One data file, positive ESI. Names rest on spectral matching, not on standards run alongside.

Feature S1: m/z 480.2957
strong (>30%): 127.075 [C7H11O2+] 155.070 [C8H11O3+] 197.081 [C10H13O4+]
medium (5-30%): 85.065 [C5H9O+] 95.086 [C7H11+] 97.065 [C6H9O+] 109.065 [C7H9O+] 119.085 [C9H11+] 121.101 [C9H13+] 133.101 [C10H13+] 149.096 [C10H13O+] 169.086 [C9H13O3+] 185.133 [C14H17+] 189.127 [C13H17O+] 198.085 203.143 [C14H19O+]
weak (<5%): 93.070 [C7H9+] 137.096 [C9H13O+] 159.117 [C12H15+] 161.132 249.148 [C15H21O3+] 291.159 [C17H23O4+]
Result: Ion C26H42NO7+, likely [M+NH4]+ of C26H38O7; structure open. Likely class: Pyrans. Elutes at 5.0 min.
Structure candidates for C26H38O7 [M+NH4]+, most likely first: 0.11 COc1c(C)c(C(C)(O)C=C(C)C(O)C(C)=CC2(C)OC(C)C3(C)C(C)OC23)oc(=O)c1C (in silico); 0.89 not listed

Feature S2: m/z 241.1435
strong (>30%): 97.065 [C6H9O+] 125.060 [C7H9O2+] 139.112 [C9H15O+] 177.956
medium (5-30%): 90.948 93.070 [C7H9+] 118.943 121.101 [C9H13+] 136.954 194.944 195.967 199.996 200.970 218.009 223.133 [C13H19O3+ (loss of H2O)]
weak (<5%): 59.050 [C3H7O+] 73.954 83.049 [C5H7O+] 107.980 111.994
Result: The ion is C13H21O4+. Elutes at 5.0 min.

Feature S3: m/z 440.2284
strong (>30%): 345.169 [C20H25O5+ (loss of C2H9NO3)] 363.180 [C20H27O6+ (loss of C2H7NO2)]
medium (5-30%): 59.050 [C3H7O+] 117.091 [C6H13O2+] 119.086 [C9H11+] 135.125 241.159 [C17H21O+] 269.154 281.155 [C19H21O2+] 297.148 [C19H21O3+] 315.158 [C19H23O4+] 346.174 364.183
weak (<5%): 51.930 145.101 [C11H13+] 185.132 [C14H17+] 215.105 299.279 312.945 342.775 408.746 435.354
Result: Ion C22H34NO8+, likely [M+NH4]+ of C22H30O8; structure open. Likely class: Prenol lipids. Elutes at 5.0 min.

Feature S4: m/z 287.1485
strong (>30%): 97.065 [C6H9O+] 111.044 [C6H7O2+] 125.060 [C7H9O2+] 167.107 [C10H15O2+] 171.065 [C8H11O4+ (*C(=O)CC1C(=O)OC(C)(O)C1C)] 181.122 [C11H17O2+] 209.117 [C12H17O3+ (loss of C2H6O3)] 223.133 [C13H19O3+ (loss of CH2O2 + H2O)] 241.144 [C13H21O4+ (loss of CH2O2)]
medium (5-30%): 83.049 [C5H7O+] 109.065 [C7H9O+] 121.101 [C9H13+] 137.060 [C8H9O2+] 139.112 [C9H15O+] 153.055 [C8H9O3+] 163.112 [C11H15O+] 179.033 191.107 [C12H15O2+ (loss of C2H8O4)] 227.127 [C12H19O4+ (*C(C)(CC)C(=O)CC1C(=O)OC(C)(O)C1C)] 237.112 255.122 269.138
Result: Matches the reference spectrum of methyl 2-ethyl-4-[(3R,4R,5S)-5-hydroxy-4,5-dimethyl-2-oxooxolan-3-yl]-2-methyl-3-oxobutanoate. Formula C14H22O6, ion [M+H]+, structure CCC(C)(C(=O)CC1C(=O)OC(C)(O)C1C)C(=O)OC. Compound class: Fatty Acyls. Elutes at 5.0 min.

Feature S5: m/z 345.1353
strong (>30%): 130.065 [C9H8N+ indolylmethyl (quinolinium)] 170.060 [C11H8NO+] 214.062 [C11H8N3O2+ (*C1C(=O)NCc2nc3ccccc3c(=O)n21)] 216.077 [C11H10N3O2+ (*C1C(=O)NCc2nc3ccccc3c(=O)n21)] 345.133 [precursor]
medium (5-30%): 89.060 136.053 155.085 156.057 174.067 [C9H8N3O+] 186.066 [C10H8N3O+] 191.163 248.922 285.888 303.159
weak (<5%): 61.047 136.840
Result: [M+H]+ of Glyantrypine (C20H16N4O2); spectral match. O=C1NCc2nc3ccccc3c(=O)n2C1Cc1c[nH]c2ccccc12. Class: Organoheterocyclic compounds / Diazanaphthalenes. Elutes at 5.0 min.

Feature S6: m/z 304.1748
strong (>30%): 125.060 [C7H9O2+] 167.107 [C10H15O2+] 209.117 [C12H17O3+ (loss of C2H9NO3)] 223.133 [C13H19O3+ (loss of CH7NO3)] 241.143 [C13H21O4+ (loss of CH5NO2)] 269.138 [C14H21O5+ (loss of H2O + NH3)]
medium (5-30%): 97.065 [C6H9O+] 111.044 [C6H7O2+] 121.101 [C9H13+] 137.060 [C8H9O2+] 139.112 [C9H15O+] 153.055 [C8H9O3+] 165.127 [C11H17O+] 171.065 [C8H11O4+ (*C(=O)CC1C(=O)OC(C)(O)C1C)] 181.122 [C11H17O2+] 191.107 [C12H15O2+] 224.137 227.128 [C12H19O4+ (*C(C)(CC)C(=O)CC1C(=O)OC(C)(O)C1C)] 237.112 [C13H17O4+ (loss of CH9NO2)] 251.127 255.123 [C13H19O5+ (loss of CH7NO)] 270.143
Result: C14H22O6, seen as [M+NH4]+. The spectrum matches methyl 2-ethyl-4-[(3R,4R,5S)-5-hydroxy-4,5-dimethyl-2-oxooxolan-3-yl]-2-methyl-3-oxobutanoate, CCC(C)(C(=O)CC1C(=O)OC(C)(O)C1C)C(=O)OC (MSI level 2). (Lipids and lipid-like molecules / Fatty Acyls). Elutes at 5.1 min.

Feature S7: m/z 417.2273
strong (>30%): 155.071 [C8H11O3+] 197.081 [C10H13O4+] 203.143 [C14H19O+]
medium (5-30%): 93.070 [C7H9+] 97.065 [C6H9O+] 109.065 [C7H9O+] 119.086 [C9H11+] 133.101 [C10H13+] 137.096 [C9H13O+] 145.101 [C11H13+] 147.116 [C11H15+] 159.117 [C12H15+] 161.096 [C11H13O+] 161.133 [C12H17+] 169.086 [C9H13O3+] 185.133 [C14H17+] 189.127 [C13H17O+] 211.096 [C11H15O4+] 357.204
weak (<5%): 123.080 [C8H11O+] 181.086 [C10H13O3+] 329.177
Result: The ion is C24H33O6+. Elutes at 5.1 min.

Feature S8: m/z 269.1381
strong (>30%): 97.065 [C6H9O+] 111.044 [C6H7O2+] 125.060 [C7H9O2+] 139.112 [C9H15O+] 153.055 [C8H9O3+] 167.107 [C10H15O2+] 171.065 [C8H11O4+ (loss of C6H10O)] 209.117 [C12H17O3+ (loss of C2H4O2)] 223.133 [C13H19O3+ (loss of CH2O2)]
medium (5-30%): 81.070 [C6H9+] 83.049 [C5H7O+] 93.070 [C7H9+] 109.065 [C7H9O+] 121.101 [C9H13+] 123.117 [C9H15+] 137.060 [C8H9O2+] 149.096 [C10H13O+] 163.112 [C11H15O+] 181.122 [C11H17O2+ (loss of C3H4O3)] 191.106 [C12H15O2+ (loss of C2H6O3)] 227.128 [C12H19O4+ (loss of C2H2O)] 241.143 [C13H21O4+ (loss of CO)]
Result: The ion is C14H21O5+. Co-elutes with S6, which gives this ion as a fragment: possibly formed in the source. Elutes at 5.1 min.

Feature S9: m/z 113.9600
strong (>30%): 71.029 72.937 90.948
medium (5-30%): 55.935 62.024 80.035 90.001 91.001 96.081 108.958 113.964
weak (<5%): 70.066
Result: No annotation. Elutes at 5.1 min.

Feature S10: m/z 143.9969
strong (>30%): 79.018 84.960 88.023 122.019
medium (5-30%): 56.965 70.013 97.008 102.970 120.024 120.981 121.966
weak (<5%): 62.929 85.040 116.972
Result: No annotation. Elutes at 5.3 min.

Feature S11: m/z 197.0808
strong (>30%): 179.070 [C10H11O3+ (loss of H2O)]
medium (5-30%): 109.065 [C7H9O+ (loss of C3H4O3)] 113.060 [C6H9O2+ (loss of C4H4O2)] 113.964 126.955 144.966 151.075 [C9H11O2+ (loss of CH2O2)] 151.961 161.060 [C10H9O2+ (loss of 2 H2O)] 174.986 182.023 197.081 [precursor]
weak (<5%): 93.070 95.049 123.044 [C7H7O2+ (loss of C3H6O2)] 133.950 155.071 156.966 173.018
Result: The ion is C10H13O4+. May be an in-source fragment. Elutes at 5.4 min.

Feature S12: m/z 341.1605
strong (>30%): 296.139 [C17H18N3O2+ (loss of CH3NO)] 324.134 [C18H18N3O3+ (loss of NH3)]
medium (5-30%): 206.930 224.940 282.125 290.070 341.159 [precursor]
weak (<5%): 59.935
Result: Formula only (level 4): C18H20N4O3, [M+H]+. Elutes at 5.4 min.

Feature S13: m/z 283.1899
strong (>30%): 123.080 [C8H11O+] 151.076 [C9H11O2+] 169.086 [C9H13O3+]
medium (5-30%): 55.055 [C4H7+] 69.070 [C5H9+] 81.034 [C5H5O+] 81.070 [C6H9+] 95.049 [C6H7O+] 95.086 [C7H11+] 109.065 [C7H9O+] 123.044 [C7H7O2+] 125.060 [C7H9O2+] 135.081 [C9H11O+] 141.055 [C7H9O3+] 149.060 [C9H9O2+] 171.065 [C8H11O4+] 219.174 [C15H23O+ (loss of CH2O2 + H2O)] 247.169 [C16H23O2+ (loss of 2 H2O)] 265.180 [C16H25O3+ (loss of H2O)] 283.190 [precursor]
weak (<5%): 93.070 [C7H9+] 121.065 [C8H9O+]
Result: Ion C16H27O4+, likely [M+H]+ of C16H26O4; structure open. Elutes at 5.4 min.
Structure candidates for C16H26O4 [M+H]+, most likely first: 0.07 Pholiotone A, CCCCCCC(O)CC1CC2=C(O1)C(O)CCC2=O; 0.06 CCCCCCC(O)C1CCC2=C(O1)C(O)CCC2=O; 0.06 Pholiotone B, CCCCCCC(O)CC1CC2=C(CCC(O)C2=O)O1; 0.03 CCCCCC(O)CC1CCC2=C(O1)C(O)CCC2=O; 0.78 not listed

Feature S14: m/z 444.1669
strong (>30%): 228.077 [C12H10N3O2+] 240.077 [C13H10N3O2+]
medium (5-30%): 171.092 [C11H11N2+] 183.092 [C12H11N2+] 188.082 [C10H10N3O+] 199.050 [C11H7N2O2+] 199.087 [C12H11N2O+] 214.097 [C12H12N3O+] 229.098 [C13H13N2O2+] 241.080 257.092 [C14H13N2O3+] 426.156 [C24H20N5O3+ (loss of H2O)]
weak (<5%): 169.076 211.087 383.114 [C22H15N4O3+ (loss of C2H7NO)]
Result: Ion C24H22N5O4+, likely [M+H]+ of C24H21N5O4; structure open. Likely class: Diazanaphthalenes. Elutes at 5.5 min.

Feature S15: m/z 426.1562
strong (>30%): 240.077 [C13H10N3O2+]
medium (5-30%): 199.050 [C11H7N2O2+] 241.080 426.156 [precursor]
weak (<5%): 171.055 [C10H7N2O+] 212.082
Result: Ion C24H20N5O3+, likely [M+H]+ of C24H19N5O3; structure open. Likely class: Diazanaphthalenes. Elutes at 5.5 min.
Structure candidates for C24H21N5O4 [M+H-H2O]+, most likely first: 0.07 Cottoquinazoline F, CC1NC2N(C1=O)c1ccccc1C21CC2C(=O)N(C)C(O1)c1nc3ccccc3c(=O)n12; 0.03 Fumiquinazoline, CC1NC2N(C1=O)c1ccccc1C21CC2C(=O)NC(C)(O1)c1nc3ccccc3c(=O)n12; 0.90 not listed

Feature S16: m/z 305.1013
strong (>30%): 165.055 [C9H9O3+]
medium (5-30%): 167.034 [C8H7O4+] 227.071 [C14H11O3+ (loss of C2H6O3)] 245.081 [C14H13O4+ (loss of C2H4O2)]
weak (<5%): 166.059
Result: Ion C16H17O6+, likely [M+H]+ of C16H16O6; structure open. Elutes at 5.6 min.

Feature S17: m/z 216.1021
strong (>30%): 198.091 [C13H12NO+ (loss of H2O)] 216.102 [precursor]
medium (5-30%): 170.096 [C12H12N+ (loss of CH2O2)] 182.023 199.095 202.026
weak (<5%): 170.060 [C11H8NO+ (loss of C2H6O)]
Result: Ion C13H14NO2+, likely [M+H]+ of C13H13NO2; structure open. Elutes at 5.6 min.

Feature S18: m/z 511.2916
strong (>30%): 120.081 [C8H10N+] 219.150 [C13H19N2O+] 265.154 [C14H21N2O3+]
medium (5-30%): 72.081 [C4H10N+] 247.144 [C14H19N2O2+]
weak (<5%): 90.887 267.149
Result: The ion is C28H39N4O5+. Likely class: Polypeptides. Elutes at 5.7 min.

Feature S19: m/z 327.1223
strong (>30%): 291.101 [C19H15O3+ (loss of 2 H2O)] 309.112 [C19H17O4+ (loss of H2O)]
medium (5-30%): 263.107 [C18H15O2+ (loss of CH2O2 + H2O)] 310.115 327.122 [precursor]
weak (<5%): 239.071 292.105
Result: Ion C19H19O5+, likely [M+H]+ of C19H18O5; structure open. Elutes at 5.8 min.
Structure candidates for C19H18O5 [M+H]+, most likely first: 0.10 Cangumycin B, CC1CC(=O)C2=C(C=CC3(O)C2C(=O)c2cccc(O)c2C3O)C1; 0.08 CC1=CC(=O)C2C3C(=O)c4cccc(O)c4C(=O)C3CCC2(O)C1; 0.06 Cangumycin C, CC1CC(=O)C2=C(CCC34OC23C(=O)c2cccc(O)c2C4O)C1; 0.76 not listed

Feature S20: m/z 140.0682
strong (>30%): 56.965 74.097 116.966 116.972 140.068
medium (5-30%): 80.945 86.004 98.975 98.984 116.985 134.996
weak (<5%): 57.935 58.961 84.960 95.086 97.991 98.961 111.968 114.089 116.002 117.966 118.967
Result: Unassigned. Elutes at 5.8 min.

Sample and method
Instrument: Q-Exactive plus
Study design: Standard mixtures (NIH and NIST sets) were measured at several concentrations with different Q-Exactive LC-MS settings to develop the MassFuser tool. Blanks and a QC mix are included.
Method: MS1 resolution 35K, TOP4
Dose: concentration level 2
Run type: standard
Material: NIH standard mixture
Project: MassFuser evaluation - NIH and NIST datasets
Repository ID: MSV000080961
